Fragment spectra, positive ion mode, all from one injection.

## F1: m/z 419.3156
> 57.070|325 C4H9+
> 71.086|603 C5H11+
> 85.101|303 C6H13+
> 144.863|49
> 149.023|999 C8H5O3+
> 167.034|98 C8H7O4+
> 334.312|46
> 345.113|44
What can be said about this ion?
Formula only (level 4): ion C26H43O4+; adduct uncertain. Elutes at 16.4 min.

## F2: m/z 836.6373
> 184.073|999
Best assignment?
Unassigned. Elutes at 16.3 min.

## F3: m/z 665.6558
> 83.085|57 C6H11+
> 100.112|884 C6H14N+
> 105.070|60 C8H9+
> 117.138|197 C6H17N2+
> 364.357|236 C24H46NO+
> 366.372|228 C24H48NO+
> 381.383|957 C24H49N2O+
> 383.399|999 C24H51N2O+
> 384.326|133
> 647.644|705 C42H83N2O2+ (loss of H2O)
Identity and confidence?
Ion C42H85N2O3+, likely [M+H]+ of C42H84N2O3; structure open. Likely class: Fatty Acyls. Estimated probability 0.99. Elutes at 16.3 min.
Structure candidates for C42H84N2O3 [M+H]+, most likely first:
- CCCCCCCCCCCCCCCCCC(=O)NCCCCCCNC(=O)CCCCCCCCCCC(O)CCCCCC (in silico) 0.18
- CCCCCCCCCCCCCCCCCC(=O)NCCCCCCNC(=O)CC(O)CCCCCCCCCCCCCCC (in silico) 0.03
- none of these 0.79

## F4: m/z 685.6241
> 105.070|504 C8H9+
> 117.070|90 C9H9+
> 122.096|71 C8H12N+
> 131.085|137 C10H11+
> 145.101|56 C11H13+
> 355.299|88 C25H39O+
> 384.326|524 C26H42NO+
> 386.341|999 C26H44NO+
> 401.352|186 C26H45N2O+
> 403.368|148 C26H47N2O+
Annotation?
Ion formula probably C44H81N2O3+. Estimated probability 0.67. Elutes at 16.6 min.
Structure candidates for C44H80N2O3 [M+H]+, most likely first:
- CCCCCCCCCCCCCCCCCC(=O)NCc1cccc(CNC(=O)CCCCCCCCCCC(O)CCCCCC)c1 0.15
- CCCCCCCCCCCCCCCCCC(=O)NCc1ccc(CNC(=O)CCCCCCCCCCC(O)CCCCCC)cc1 (in silico) 0.04
- none of these 0.81

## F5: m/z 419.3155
> 57.070|304 C4H9+
> 71.086|699 C5H11+
> 85.101|473 C6H13+
> 105.069|40 C8H9+
> 149.023|999 C8H5O3+
> 158.077|45
Annotation?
Formula only (level 4): C26H42O4, [M+H]+. Elutes at 16.7 min.

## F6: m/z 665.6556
> 83.085|64 C6H11+
> 100.112|983 C6H14N+
> 105.070|49 C8H9+
> 117.139|213 C6H17N2+
> 131.085|41 C10H11+
> 364.357|281 C24H46NO+
> 366.372|242 C24H48NO+
> 381.383|999 C24H49N2O+
> 382.385|63
> 383.399|980 C24H51N2O+
> 384.326|129
> 647.644|721 C42H83N2O2+ (loss of H2O)
Annotation?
Ion C42H85N2O3+, likely [M+H]+ of C42H84N2O3; structure open. Likely class: Fatty Acyls. Estimated probability 0.99. Elutes at 16.4 min.
Structure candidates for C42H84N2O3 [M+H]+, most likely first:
- CCCCCCCCCCCCCCCCCC(=O)NCCCCCCNC(=O)CCCCCCCCCCC(O)CCCCCC (in silico) 0.18
- CCCCCCCCCCCCCCCCCC(=O)NCCCCCCNC(=O)CC(O)CCCCCCCCCCCCCCC (in silico) 0.03
- none of these 0.79

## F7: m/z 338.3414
> 101.060|53
> 161.986|44
> 256.263|999 C16H34NO+ (loss of C6H10)
> 338.341|771 C22H44NO+ (precursor)
Best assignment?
The ion is C22H44NO+. Estimated probability 0.98. Elutes at 16.3 min.
Structure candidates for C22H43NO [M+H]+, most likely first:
- N-cyclohexylhexadecanamide, CCCCCCCCCCCCCCCC(=O)NC1CCCCC1 0.24
- none of these 0.76

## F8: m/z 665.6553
> 55.055|43 C4H7+
> 83.086|46 C6H11+
> 100.112|999 C6H14N+
> 105.070|69 C8H9+
> 117.138|217 C6H17N2+
> 131.085|62 C10H11+
> 364.357|199 C24H46NO+
> 366.373|219 C24H48NO+
> 381.383|907 C24H49N2O+
> 383.399|931 C24H51N2O+
> 384.327|108
> 647.644|449 C42H83N2O2+ (loss of H2O)
Annotation?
Ion C42H85N2O3+, likely [M+H]+ of C42H84N2O3; structure open. Estimated probability 0.99. Elutes at 16.1 min.
Structure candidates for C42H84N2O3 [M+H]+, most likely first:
- CCCCCCCCCCCCCCCCCC(=O)NCCCCCCNC(=O)CCCCCCCCCCC(O)CCCCCC (in silico) 0.18
- CCCCCCCCCCCCCCCCCC(=O)NCCCCCCNC(=O)CC(O)CCCCCCCCCCCCCCC (in silico) 0.03
- none of these 0.79

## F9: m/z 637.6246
> 100.112|976 C6H14N+
> 117.139|221 C6H17N2+
> 338.341|227 C22H44NO+
> 355.368|999 C22H47N2O+
> 364.356|225 C24H46NO+
> 381.383|929 C24H49N2O+
> 619.613|659 C40H79N2O2+ (loss of H2O)
Identity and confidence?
Ion C40H81N2O3+, likely [M+H]+ of C40H80N2O3; structure open. Likely class: Fatty Acyls. Estimated probability 0.98. Elutes at 16.1 min.

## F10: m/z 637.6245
> 83.085|51 C6H11+
> 100.112|991 C6H14N+
> 117.138|197 C6H17N2+
> 338.341|238 C22H44NO+
> 355.368|999 C22H47N2O+
> 364.357|226 C24H46NO+
> 381.383|930 C24H49N2O+
> 619.613|712 C40H79N2O2+ (loss of H2O)
Annotation?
Ion C40H81N2O3+, likely [M+H]+ of C40H80N2O3; structure open. Likely class: Fatty Acyls. Estimated probability 0.98. Elutes at 16.4 min.

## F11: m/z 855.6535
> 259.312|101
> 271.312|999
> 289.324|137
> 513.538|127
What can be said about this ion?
Unassigned. Elutes at 16.4 min.

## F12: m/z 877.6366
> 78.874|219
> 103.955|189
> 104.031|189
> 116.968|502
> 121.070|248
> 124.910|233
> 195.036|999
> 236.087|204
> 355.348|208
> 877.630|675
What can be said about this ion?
No confident match or formula. Elutes at 16.5 min.

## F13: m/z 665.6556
> 83.086|47 C6H11+
> 100.112|999 C6H14N+
> 105.070|64 C8H9+
> 117.139|193 C6H17N2+
> 364.357|230 C24H46NO+
> 366.372|232 C24H48NO+
> 381.383|985 C24H49N2O+
> 382.387|47
> 383.399|955 C24H51N2O+
> 384.325|63
> 647.644|662 C42H83N2O2+ (loss of H2O)
Identity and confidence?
Ion C42H85N2O3+, likely [M+H]+ of C42H84N2O3; structure open. Likely class: Fatty Acyls. Estimated probability 0.99. Elutes at 16.6 min.
Structure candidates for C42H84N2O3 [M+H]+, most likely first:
- CCCCCCCCCCCCCCCCCC(=O)NCCCCCCNC(=O)CCCCCCCCCCC(O)CCCCCC (in silico) 0.18
- CCCCCCCCCCCCCCCCCC(=O)NCCCCCCNC(=O)CC(O)CCCCCCCCCCCCCCC (in silico) 0.03
- none of these 0.79

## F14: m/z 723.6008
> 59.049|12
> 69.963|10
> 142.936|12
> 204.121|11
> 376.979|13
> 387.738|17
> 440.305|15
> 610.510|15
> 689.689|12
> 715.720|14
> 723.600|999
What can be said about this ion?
Not annotated. Elutes at 16.1 min.

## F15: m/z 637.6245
> 83.085|42 C6H11+
> 100.112|969 C6H14N+
> 117.138|211 C6H17N2+
> 338.341|280 C22H44NO+
> 355.368|999 C22H47N2O+
> 364.357|249 C24H46NO+
> 381.383|951 C24H49N2O+
> 619.613|773 C40H79N2O2+ (loss of H2O)
Annotation?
Ion C40H81N2O3+, likely [M+H]+ of C40H80N2O3; structure open. Estimated probability 0.98. Elutes at 16.3 min.

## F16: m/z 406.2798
> 91.991|200
> 129.018|808 C5H5O4+
> 185.081|999 C9H13O4+
> 200.111|96
> 259.155|96 C13H23O5+
> 394.146|109
> 396.751|108
Annotation?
Ion C20H40NO7+, likely [M+NH4]+ of C20H36O7; structure open. Likely class: Carboxylic acids and derivatives. Estimated probability 0.96. Elutes at 16.7 min.
Structure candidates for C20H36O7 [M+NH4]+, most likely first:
- CCCCCCOC(=O)C(O)(CC(=O)OCCCC)CC(=O)OCCCC 0.28
- CCCCCCOC(=O)CC(O)(CC(=O)OCCCC)C(=O)OCCCC (in silico) 0.15
- tributyl 2-ethoxypropane-1,2,3-tricarboxylate, CCCCOC(=O)CC(CC(=O)OCCCC)(OCC)C(=O)OCCCC 0.04
- none of these 0.53

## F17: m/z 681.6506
> 100.112|437 C6H14N+
> 117.138|84 C6H17N2+
> 364.357|243 C24H46NO+
> 381.383|999 C24H49N2O+
> 645.628|524 C42H81N2O2+ (loss of 2 H2O)
What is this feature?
The ion is C42H85N2O4+. Likely class: Fatty Acyls. Estimated probability 1.00. Elutes at 16.5 min.

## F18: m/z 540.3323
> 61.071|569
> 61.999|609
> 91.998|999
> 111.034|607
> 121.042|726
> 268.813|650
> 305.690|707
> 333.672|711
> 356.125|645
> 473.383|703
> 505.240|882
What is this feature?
No confident match or formula. Elutes at 16.7 min.

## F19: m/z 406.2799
> 129.018|828 C5H5O4+
> 185.081|999 C9H13O4+
> 259.154|155 C13H23O5+
> 317.843|129
Best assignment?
Ion C20H40NO7+, likely [M+NH4]+ of C20H36O7; structure open. Likely class: Carboxylic acids and derivatives. Estimated probability 0.99. Elutes at 16.6 min.
Structure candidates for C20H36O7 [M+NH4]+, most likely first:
- CCCCCCOC(=O)C(O)(CC(=O)OCCCC)CC(=O)OCCCC 0.28
- CCCCCCOC(=O)CC(O)(CC(=O)OCCCC)C(=O)OCCCC (in silico) 0.15
- tributyl 2-ethoxypropane-1,2,3-tricarboxylate, CCCCOC(=O)CC(CC(=O)OCCCC)(OCC)C(=O)OCCCC 0.04
- none of these 0.53

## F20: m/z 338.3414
> 101.059|60
> 256.263|999 C16H34NO+ (loss of C6H10)
> 257.849|40
> 282.040|55
> 338.341|842 C22H44NO+ (precursor)
What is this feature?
The ion is C22H44NO+. Estimated probability 0.97. Elutes at 16.5 min.
Structure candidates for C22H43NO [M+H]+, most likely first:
- N-cyclohexylhexadecanamide, CCCCCCCCCCCCCCCC(=O)NC1CCCCC1 0.24
- none of these 0.76

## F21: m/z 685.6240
> 105.070|579 C8H9+
> 117.070|95 C9H9+
> 122.096|83 C8H12N+
> 131.085|127 C10H11+
> 145.101|49 C11H13+
> 355.299|91 C25H39O+
> 384.326|539 C26H42NO+
> 386.341|999 C26H44NO+
> 401.352|181 C26H45N2O+
> 403.368|169 C26H47N2O+
Identity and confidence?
Ion formula probably C44H81N2O3+. Estimated probability 0.67. Elutes at 16.2 min.
Structure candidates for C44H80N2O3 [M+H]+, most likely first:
- CCCCCCCCCCCCCCCCCC(=O)NCc1cccc(CNC(=O)CCCCCCCCCCC(O)CCCCCC)c1 0.15
- CCCCCCCCCCCCCCCCCC(=O)NCc1ccc(CNC(=O)CCCCCCCCCCC(O)CCCCCC)cc1 (in silico) 0.04
- none of these 0.81

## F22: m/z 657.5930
> 105.070|543 C8H9+
> 117.070|96 C9H9+
> 122.096|43 C8H12N+
> 131.085|108 C10H11+
> 145.101|49 C11H13+
> 355.299|85 C25H39O+
> 358.310|999 C24H40NO+
> 375.336|147 C24H43N2O+
> 384.326|528 C26H42NO+
> 401.352|151 C26H45N2O+
Which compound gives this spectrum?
Ion formula probably C42H77N2O3+. Estimated probability 0.65. Elutes at 16.5 min.

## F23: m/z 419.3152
> 57.070|380 C4H9+
> 71.086|647 C5H11+
> 85.101|299 C6H13+
> 149.023|999 C8H5O3+
> 240.906|44
What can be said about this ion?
The ion is best explained as C26H43O4+. Elutes at 16.3 min.

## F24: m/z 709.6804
> 56.025|105
> 100.112|796 C6H14N+
> 216.245|118
> 330.678|145
> 364.357|299 C24H46NO+
> 381.383|999 C24H49N2O+
> 382.386|219
> 392.389|133 C26H50NO+
> 409.413|913
> 496.267|178
> 556.062|137
> 656.532|124
> 673.659|853 C44H85N2O2+ (loss of 2 H2O)
> 699.075|141
Best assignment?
Ion C44H89N2O4+, likely [M+H]+ of C44H88N2O4; structure open. Estimated probability 0.94. Elutes at 16.5 min.

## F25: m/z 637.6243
> 83.085|53 C6H11+
> 100.112|961 C6H14N+
> 117.138|207 C6H17N2+
> 338.342|206 C22H44NO+
> 355.368|937 C22H47N2O+
> 364.356|217 C24H46NO+
> 381.383|999 C24H49N2O+
> 619.613|676 C40H79N2O2+ (loss of H2O)
Identity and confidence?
Ion C40H81N2O3+, likely [M+H]+ of C40H80N2O3; structure open. Likely class: Fatty Acyls. Estimated probability 0.98. Elutes at 16.7 min.

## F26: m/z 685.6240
> 105.070|569 C8H9+
> 117.070|106 C9H9+
> 122.096|77 C8H12N+
> 131.086|115 C10H11+
> 145.101|54 C11H13+
> 355.299|79 C25H39O+
> 384.326|520 C26H42NO+
> 386.341|999 C26H44NO+
> 401.352|167 C26H45N2O+
> 403.368|161 C26H47N2O+
Identity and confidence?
Ion formula probably C44H81N2O3+. Estimated probability 0.67. Elutes at 16.7 min.
Structure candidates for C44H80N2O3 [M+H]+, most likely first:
- CCCCCCCCCCCCCCCCCC(=O)NCc1cccc(CNC(=O)CCCCCCCCCCC(O)CCCCCC)c1 0.15
- CCCCCCCCCCCCCCCCCC(=O)NCc1ccc(CNC(=O)CCCCCCCCCCC(O)CCCCCC)cc1 (in silico) 0.04
- none of these 0.81

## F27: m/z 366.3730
> 261.954|52
> 267.720|49
> 284.294|999 C18H38NO+ (loss of C6H10)
> 366.373|882 C24H48NO+ (precursor)
Identity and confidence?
The ion is C24H48NO+. Estimated probability 0.96. Elutes at 16.7 min.
Structure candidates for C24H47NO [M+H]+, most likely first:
- N-cyclohexyloctadecanamide, CCCCCCCCCCCCCCCCCC(=O)NC1CCCCC1 0.12
- N-(3-ethylcyclobutyl)octadecanamide, CCCCCCCCCCCCCCCCCC(=O)NC1CC(CC)C1 0.04
- none of these 0.84

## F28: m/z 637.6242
> 100.112|967 C6H14N+
> 117.139|232 C6H17N2+
> 338.341|244 C22H44NO+
> 355.368|999 C22H47N2O+
> 364.357|224 C24H46NO+
> 381.383|974 C24H49N2O+
> 619.613|626 C40H79N2O2+ (loss of H2O)
Annotation?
Ion C40H81N2O3+, likely [M+H]+ of C40H80N2O3; structure open. Likely class: Fatty Acyls. Estimated probability 0.98. Elutes at 16.5 min.

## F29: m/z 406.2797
> 52.909|70
> 81.992|76
> 129.018|635 C5H5O4+
> 185.081|999 C9H13O4+
> 209.051|85
> 226.034|82
> 259.154|107 C13H23O5+
> 378.172|111
> 381.134|96
> 385.939|116
Annotation?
Ion C20H40NO7+, likely [M+NH4]+ of C20H36O7; structure open. Estimated probability 0.95. Elutes at 16.3 min.
Structure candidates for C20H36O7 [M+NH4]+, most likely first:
- CCCCCCOC(=O)C(O)(CC(=O)OCCCC)CC(=O)OCCCC 0.28
- CCCCCCOC(=O)CC(O)(CC(=O)OCCCC)C(=O)OCCCC (in silico) 0.15
- tributyl 2-ethoxypropane-1,2,3-tricarboxylate, CCCCOC(=O)CC(CC(=O)OCCCC)(OCC)C(=O)OCCCC 0.04
- none of these 0.53

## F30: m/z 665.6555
> 83.085|52 C6H11+
> 100.112|967 C6H14N+
> 117.139|212 C6H17N2+
> 364.357|238 C24H46NO+
> 366.372|200 C24H48NO+
> 381.383|999 C24H49N2O+
> 383.399|974 C24H51N2O+
> 384.326|85
> 647.644|609 C42H83N2O2+ (loss of H2O)
Best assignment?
Ion C42H85N2O3+, likely [M+H]+ of C42H84N2O3; structure open. Likely class: Fatty Acyls. Estimated probability 0.99. Elutes at 16.7 min.
Structure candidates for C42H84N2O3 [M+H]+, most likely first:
- CCCCCCCCCCCCCCCCCC(=O)NCCCCCCNC(=O)CCCCCCCCCCC(O)CCCCCC (in silico) 0.18
- CCCCCCCCCCCCCCCCCC(=O)NCCCCCCNC(=O)CC(O)CCCCCCCCCCCCCCC (in silico) 0.03
- none of these 0.79

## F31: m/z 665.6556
> 83.085|53 C6H11+
> 100.112|932 C6H14N+
> 105.070|61 C8H9+
> 117.139|217 C6H17N2+
> 364.357|240 C24H46NO+
> 366.371|194 C24H48NO+
> 381.383|879 C24H49N2O+
> 382.385|58
> 383.399|999 C24H51N2O+
> 384.326|155
> 647.644|590 C42H83N2O2+ (loss of H2O)
Best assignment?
Ion C42H85N2O3+, likely [M+H]+ of C42H84N2O3; structure open. Likely class: Fatty Acyls. Estimated probability 0.99. Elutes at 16.2 min.
Structure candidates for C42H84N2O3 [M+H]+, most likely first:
- CCCCCCCCCCCCCCCCCC(=O)NCCCCCCNC(=O)CCCCCCCCCCC(O)CCCCCC (in silico) 0.18
- CCCCCCCCCCCCCCCCCC(=O)NCCCCCCNC(=O)CC(O)CCCCCCCCCCCCCCC (in silico) 0.03
- none of these 0.79

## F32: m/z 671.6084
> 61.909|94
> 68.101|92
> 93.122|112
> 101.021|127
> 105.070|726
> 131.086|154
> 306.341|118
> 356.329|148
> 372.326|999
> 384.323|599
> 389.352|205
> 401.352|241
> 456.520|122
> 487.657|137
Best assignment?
Unassigned. Elutes at 16.5 min.

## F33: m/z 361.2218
> 129.018|999 C5H5O4+
> 157.012|51 C6H5O5+
> 185.081|422 C9H13O4+
Which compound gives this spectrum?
[M+H]+ of C18H32O7: Tributyl citrate, CCCCOC(=O)CC(O)(CC(=O)OCCCC)C(=O)OCCCC, or an isomer much like it. Likely class: Carboxylic acids and derivatives. Estimated probability 0.92. Elutes at 16.3 min.
Structure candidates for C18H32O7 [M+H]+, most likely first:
- Tributyl citrate, CCCCOC(=O)CC(O)(CC(=O)OCCCC)C(=O)OCCCC 0.41
- tris(2-methylpropyl) 2-hydroxypropane-1,2,3-tricarboxylate, CC(C)COC(=O)CC(O)(CC(=O)OCC(C)C)C(=O)OCC(C)C 0.05
- none of these 0.54

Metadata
Species: Homo sapiens
MS platform: Thermo Q Exactive Orbitrap
Sample: time: 24 hours; genotype: wild type; method: reversed phase C30, positive mode; strain: A549; treatment: 13C3 serine tracer; material: lung cancer cells
Study: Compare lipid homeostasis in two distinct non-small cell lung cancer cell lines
